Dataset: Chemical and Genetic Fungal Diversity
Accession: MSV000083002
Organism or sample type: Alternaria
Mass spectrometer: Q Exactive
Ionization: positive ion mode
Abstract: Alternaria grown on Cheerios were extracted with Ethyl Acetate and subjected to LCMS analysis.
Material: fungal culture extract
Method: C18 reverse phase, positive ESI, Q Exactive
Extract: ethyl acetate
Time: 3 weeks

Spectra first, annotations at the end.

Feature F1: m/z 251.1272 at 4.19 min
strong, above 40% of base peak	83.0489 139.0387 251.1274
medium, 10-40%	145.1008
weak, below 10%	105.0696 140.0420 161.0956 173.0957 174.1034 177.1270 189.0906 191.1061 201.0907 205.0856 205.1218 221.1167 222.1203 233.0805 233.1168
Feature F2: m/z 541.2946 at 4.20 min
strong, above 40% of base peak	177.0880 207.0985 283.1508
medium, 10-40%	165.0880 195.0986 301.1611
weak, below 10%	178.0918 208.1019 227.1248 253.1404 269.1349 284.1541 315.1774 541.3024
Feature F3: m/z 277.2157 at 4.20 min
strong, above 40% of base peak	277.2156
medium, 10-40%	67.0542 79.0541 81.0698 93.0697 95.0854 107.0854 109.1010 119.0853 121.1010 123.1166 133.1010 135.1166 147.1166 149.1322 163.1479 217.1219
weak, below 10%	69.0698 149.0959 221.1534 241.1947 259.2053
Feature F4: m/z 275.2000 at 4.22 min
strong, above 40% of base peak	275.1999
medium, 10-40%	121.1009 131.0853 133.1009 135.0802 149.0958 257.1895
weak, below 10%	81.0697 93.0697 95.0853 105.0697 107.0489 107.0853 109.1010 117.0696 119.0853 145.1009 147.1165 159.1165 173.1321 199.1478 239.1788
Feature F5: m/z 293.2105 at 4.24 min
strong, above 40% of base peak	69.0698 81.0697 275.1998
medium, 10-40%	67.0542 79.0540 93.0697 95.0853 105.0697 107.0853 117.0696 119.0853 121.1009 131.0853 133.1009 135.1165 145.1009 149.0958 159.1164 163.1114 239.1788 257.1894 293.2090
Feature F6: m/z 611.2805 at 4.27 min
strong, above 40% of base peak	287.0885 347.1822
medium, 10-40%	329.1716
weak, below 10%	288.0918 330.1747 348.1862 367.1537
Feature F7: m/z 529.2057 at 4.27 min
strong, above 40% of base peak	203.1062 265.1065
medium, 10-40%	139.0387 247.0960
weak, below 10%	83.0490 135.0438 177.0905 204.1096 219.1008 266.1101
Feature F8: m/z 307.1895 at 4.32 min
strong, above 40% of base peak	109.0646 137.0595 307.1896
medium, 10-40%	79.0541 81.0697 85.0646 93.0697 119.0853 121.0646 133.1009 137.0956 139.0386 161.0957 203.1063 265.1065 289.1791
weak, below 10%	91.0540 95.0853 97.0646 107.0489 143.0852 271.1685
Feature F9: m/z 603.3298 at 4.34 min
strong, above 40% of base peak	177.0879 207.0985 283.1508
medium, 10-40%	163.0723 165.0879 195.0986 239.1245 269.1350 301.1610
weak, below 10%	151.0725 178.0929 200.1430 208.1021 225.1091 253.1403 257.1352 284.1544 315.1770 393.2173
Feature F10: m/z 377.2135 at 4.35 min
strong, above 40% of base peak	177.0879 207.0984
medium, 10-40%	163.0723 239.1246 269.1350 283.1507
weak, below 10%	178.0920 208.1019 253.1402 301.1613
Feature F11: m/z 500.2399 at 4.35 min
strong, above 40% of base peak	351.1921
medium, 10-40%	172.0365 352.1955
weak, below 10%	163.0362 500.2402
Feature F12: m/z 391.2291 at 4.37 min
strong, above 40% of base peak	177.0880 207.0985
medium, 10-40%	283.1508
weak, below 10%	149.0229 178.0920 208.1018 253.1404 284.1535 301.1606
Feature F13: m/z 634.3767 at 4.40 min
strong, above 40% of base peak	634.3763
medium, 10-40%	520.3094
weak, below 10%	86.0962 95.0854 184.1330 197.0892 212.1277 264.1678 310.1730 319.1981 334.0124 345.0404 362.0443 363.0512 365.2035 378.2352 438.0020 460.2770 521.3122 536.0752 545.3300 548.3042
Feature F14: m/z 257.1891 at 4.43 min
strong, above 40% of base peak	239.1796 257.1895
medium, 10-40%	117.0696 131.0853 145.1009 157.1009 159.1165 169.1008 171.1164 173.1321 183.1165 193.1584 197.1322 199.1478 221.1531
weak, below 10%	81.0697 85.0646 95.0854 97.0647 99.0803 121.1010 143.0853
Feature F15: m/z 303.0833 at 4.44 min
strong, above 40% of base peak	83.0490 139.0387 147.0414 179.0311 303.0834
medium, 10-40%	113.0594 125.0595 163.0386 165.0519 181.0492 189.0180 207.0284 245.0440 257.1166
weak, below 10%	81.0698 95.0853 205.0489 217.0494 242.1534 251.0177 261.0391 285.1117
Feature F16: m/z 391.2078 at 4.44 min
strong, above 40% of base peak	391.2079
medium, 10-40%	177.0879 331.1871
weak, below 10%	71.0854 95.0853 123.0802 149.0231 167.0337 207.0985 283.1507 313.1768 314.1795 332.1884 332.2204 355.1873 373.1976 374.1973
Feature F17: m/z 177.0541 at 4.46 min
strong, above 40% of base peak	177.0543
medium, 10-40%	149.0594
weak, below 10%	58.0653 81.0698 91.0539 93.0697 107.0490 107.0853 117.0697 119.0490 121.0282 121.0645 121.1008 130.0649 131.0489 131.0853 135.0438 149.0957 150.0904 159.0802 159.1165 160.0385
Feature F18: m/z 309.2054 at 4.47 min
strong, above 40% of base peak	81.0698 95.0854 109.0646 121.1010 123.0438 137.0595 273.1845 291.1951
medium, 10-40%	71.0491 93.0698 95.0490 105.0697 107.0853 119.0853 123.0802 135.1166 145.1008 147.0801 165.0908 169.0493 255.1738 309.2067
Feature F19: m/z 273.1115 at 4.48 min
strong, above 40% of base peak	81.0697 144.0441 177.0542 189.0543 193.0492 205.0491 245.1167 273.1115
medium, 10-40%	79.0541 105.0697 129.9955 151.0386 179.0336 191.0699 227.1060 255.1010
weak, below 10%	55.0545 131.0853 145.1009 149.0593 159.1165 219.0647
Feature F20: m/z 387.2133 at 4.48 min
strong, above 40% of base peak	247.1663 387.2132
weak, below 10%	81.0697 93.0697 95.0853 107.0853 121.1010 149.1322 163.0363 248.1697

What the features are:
F1 (251.1272): Likely formula C14H18O4 ([M+H]+, ion C14H19O4+).
Fragment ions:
  83.0489 = C5H7O+
  139.0387 = C7H7O3+
  145.1008 = C11H13+
  173.0957 = C12H13O+
  189.0906 = C12H13O2+
  205.1218 = C13H17O2+
  221.1167 = C13H17O3+
  233.1168 = C14H17O3+
  251.1274 = precursor
F2 (541.2946): Unassigned.
F3 (277.2157): Ion formula C18H29O2+; adduct and structure open.
Fragment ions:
  67.0542 = C5H7+
  69.0698 = C5H9+
  79.0541 = C6H7+
  81.0698 = C6H9+
  93.0697 = C7H9+
  95.0854 = C7H11+
  107.0854 = C8H11+
  109.1010 = C8H13+
  119.0853 = C9H11+
  123.1166 = C9H15+
  133.1010 = C10H13+
  135.1166 = C10H15+
  147.1166 = C11H15+
  149.0959 = C10H13O+
  149.1322 = C11H17+
  163.1479 = C12H19+
  221.1534 = C14H21O2+
  241.1947 = C18H25+
  259.2053 = C18H27O+
  277.2156 = precursor
F4 (275.2000): Ion formula C18H27O2+; adduct and structure open. Co-elutes with F5, which gives this ion as a fragment: possibly formed in the source.
Fragment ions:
  81.0697 = C6H9+
  93.0697 = C7H9+
  95.0853 = C7H11+
  105.0697 = C8H9+
  107.0489 = C7H7O+
  107.0853 = C8H11+
  109.1010 = C8H13+
  117.0696 = C9H9+
  119.0853 = C9H11+
  131.0853 = C10H11+
  133.1009 = C10H13+
  135.0802 = C9H11O+
  145.1009 = C11H13+
  147.1165 = C11H15+
  149.0958 = C10H13O+
  159.1165 = C12H15+
  173.1321 = C13H17+
  199.1478 = C15H19+
  239.1788 = C18H23+
  257.1895 = C18H25O+
  275.1999 = precursor
F5 (293.2105): Ion formula C18H29O3+; adduct and structure open. Class: Fatty Acyls.
Fragment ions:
  67.0542 = C5H7+
  69.0698 = C5H9+
  79.0540 = C6H7+
  81.0697 = C6H9+
  93.0697 = C7H9+
  95.0853 = C7H11+
  105.0697 = C8H9+
  107.0853 = C8H11+
  117.0696 = C9H9+
  119.0853 = C9H11+
  131.0853 = C10H11+
  133.1009 = C10H13+
  135.1165 = C10H15+
  145.1009 = C11H13+
  149.0958 = C10H13O+
  159.1164 = C12H15+
  163.1114 = C11H15O+
  239.1788 = C18H23+
  257.1894 = C18H25O+
  275.1998 = C18H27O2+
  293.2090 = precursor
F6 (611.2805): Unknown.
F7 (529.2057): Ion formula C28H33O10+; adduct and structure open.
Fragment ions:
  139.0387 = C7H7O3+
  203.1062 = C13H15O2+
  247.0960 = C14H15O4+
  265.1065 = C14H17O5+
Ranked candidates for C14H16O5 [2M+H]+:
  Infectopyrone, COc1cc(C(C)=CC(C)=CC(=O)O)oc(=O)c1C (0.30)
  not listed (0.70)
F8 (307.1895): Ion formula C18H27O4+; adduct and structure open.
Fragment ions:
  79.0541 = C6H7+
  81.0697 = C6H9+
  85.0646 = C5H9O+
  91.0540 = C7H7+
  93.0697 = C7H9+
  95.0853 = C7H11+
  97.0646 = C6H9O+
  107.0489 = C7H7O+
  109.0646 = C7H9O+
  119.0853 = C9H11+
  121.0646 = C8H9O+
  133.1009 = C10H13+
  137.0595 = C8H9O2+
  137.0956 = C9H13O+
  139.0386 = C7H7O3+
  143.0852 = C11H11+
  161.0957 = C11H13O+
  203.1063 = C13H15O2+
  271.1685 = C18H23O2+
  289.1791 = C18H25O3+
  307.1896 = precursor
F9 (603.3298): Unknown.
F10 (377.2135): [M+H]+ of C14H28N6O6; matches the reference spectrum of COCN(CO)c1nc(N(COC)COC)nc(N(COC)COC)n1.
Fragment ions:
  163.0723 = C6H7N6+
  177.0879 = C7H9N6+
  207.0984 = C8H11N6O+
  283.1507 = C11H19N6O3+
  301.1613 = C11H21N6O4+
F11 (500.2399): Not annotated.
F12 (391.2291): [M+H]+, C15H30N6O6, COCN(COC)c1nc(N(COC)COC)nc(N(COC)COC)n1, Hexa(methoxymethyl)melamine [level 2].
Fragment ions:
  177.0880 = C7H9N6+
  207.0985 = C8H11N6O+
  301.1606 = C11H21N6O4+
F13 (634.3767): Likely formula C30H53N5O8 ([M+Na]+, ion C30H53N5NaO8+).
Fragment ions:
  86.0962 = C5H12N+
  95.0854 = C7H11+
  184.1330 = C10H18NO2+
  197.0892 = C7H14N2NaO3+
  212.1277 = C11H18NO3+
  264.1678 = C12H23N3NaO2+
  310.1730 = C13H25N3NaO4+
  520.3094 = C24H43N5NaO6+
  545.3300 = C27H46N4NaO6+
  548.3042 = C25H43N5NaO7+
  634.3763 = precursor
F14 (257.1891): Ion formula C18H25O+; adduct and structure open.
Fragment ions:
  81.0697 = C6H9+
  85.0646 = C5H9O+
  95.0854 = C7H11+
  97.0647 = C6H9O+
  99.0803 = C6H11O+
  117.0696 = C9H9+
  131.0853 = C10H11+
  143.0853 = C11H11+
  145.1009 = C11H13+
  157.1009 = C12H13+
  159.1165 = C12H15+
  169.1008 = C13H13+
  171.1164 = C13H15+
  173.1321 = C13H17+
  183.1165 = C14H15+
  193.1584 = C13H21O+
  197.1322 = C15H17+
  199.1478 = C15H19+
  239.1796 = C18H23+
  257.1895 = precursor
F15 (303.0833): Likely formula C14H16O6 ([M+Na]+, ion C14H16NaO6+).
Fragment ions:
  81.0698 = C6H9+
  83.0490 = C5H7O+
  95.0853 = C7H11+
  113.0594 = C6H9O2+
  125.0595 = C7H9O2+
  139.0387 = C7H7O3+
  147.0414 = C7H8NaO2+
  163.0386 = C9H7O3+
  165.0519 = C7H10NaO3+
  179.0311 = C7H8NaO4+
  181.0492 = C9H9O4+
  205.0489 = C11H9O4+
  207.0284 = C10H7O5+
  217.0494 = C12H9O4+
  303.0834 = precursor
F16 (391.2078): Likely formula C20H32O6 ([M+Na]+, ion C20H32NaO6+).
Fragment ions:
  149.0231 = C8H5O3+
  177.0879 = C9H14NaO2+
  207.0985 = C10H16NaO3+
  283.1507 = C13H24NaO5+
  313.1768 = C18H26NaO3+
  331.1871 = C18H28NaO4+
  373.1976 = C20H30NaO5+
  391.2079 = precursor
F17 (177.0541): Ion formula C10H9O3+; adduct and structure open. Possibly an in-source product of F19.
Fragment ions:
  91.0539 = C7H7+
  93.0697 = C7H9+
  107.0490 = C7H7O+
  119.0490 = C8H7O+
  121.0282 = C7H5O2+
  121.0645 = C8H9O+
  131.0489 = C9H7O+
  135.0438 = C8H7O2+
  149.0594 = C9H9O2+
  177.0543 = precursor
F18 (309.2054): Ion formula C18H29O4+; adduct and structure open.
Fragment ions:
  71.0491 = C4H7O+
  81.0698 = C6H9+
  93.0698 = C7H9+
  95.0490 = C6H7O+
  95.0854 = C7H11+
  105.0697 = C8H9+
  107.0853 = C8H11+
  109.0646 = C7H9O+
  119.0853 = C9H11+
  123.0438 = C7H7O2+
  123.0802 = C8H11O+
  135.1166 = C10H15+
  137.0595 = C8H9O2+
  145.1008 = C11H13+
  147.0801 = C10H11O+
  165.0908 = C10H13O2+
  169.0493 = C8H9O4+
  255.1738 = C18H23O+
  273.1845 = C18H25O2+
  291.1951 = C18H27O3+
  309.2067 = precursor
F19 (273.1115): Ion formula C16H17O4+; adduct and structure open.
Fragment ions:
  55.0545 = C4H7+
  79.0541 = C6H7+
  81.0697 = C6H9+
  105.0697 = C8H9+
  131.0853 = C10H11+
  145.1009 = C11H13+
  149.0593 = C9H9O2+
  151.0386 = C8H7O3+
  159.1165 = C12H15+
  177.0542 = C10H9O3+
  179.0336 = C9H7O4+
  189.0543 = C11H9O3+
  191.0699 = C11H11O3+
  193.0492 = C10H9O4+
  205.0491 = C11H9O4+
  219.0647 = C12H11O4+
  227.1060 = C15H15O2+
  245.1167 = C15H17O3+
  255.1010 = C16H15O3+
  273.1115 = precursor
F20 (387.2133): Likely formula C21H32O5 ([M+Na]+, ion C21H32NaO5+).
Fragment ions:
  107.0853 = C8H11+
  149.1322 = C11H17+
  247.1663 = C14H24NaO2+
  387.2132 = precursor
Ranked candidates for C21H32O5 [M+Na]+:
  Talarolutin B, CC1CC(=O)C2=C(O1)OC1(C)CCC3C(C)(C)C(O)CC(O)C3(C)C1C2 (0.21)
  Tricycloalternarene 6a, CC(CCC(O)C(C)(C)O)C1=CCC2(C)OC3=C(CC12)C(=O)CCC3O (0.11)
  Tricycloalternarene E, CC(CO)CCCC(C)C1=CCC2(C)OC3=C(CC12O)C(=O)C(O)CC3 (0.11)
  Tricycloalternarene 6b, CC(CCC(O)C(C)(C)O)C1=CCC2(C)OC3=C(CC12)C(=O)C(O)CC3 (0.08)
  not listed (0.49)
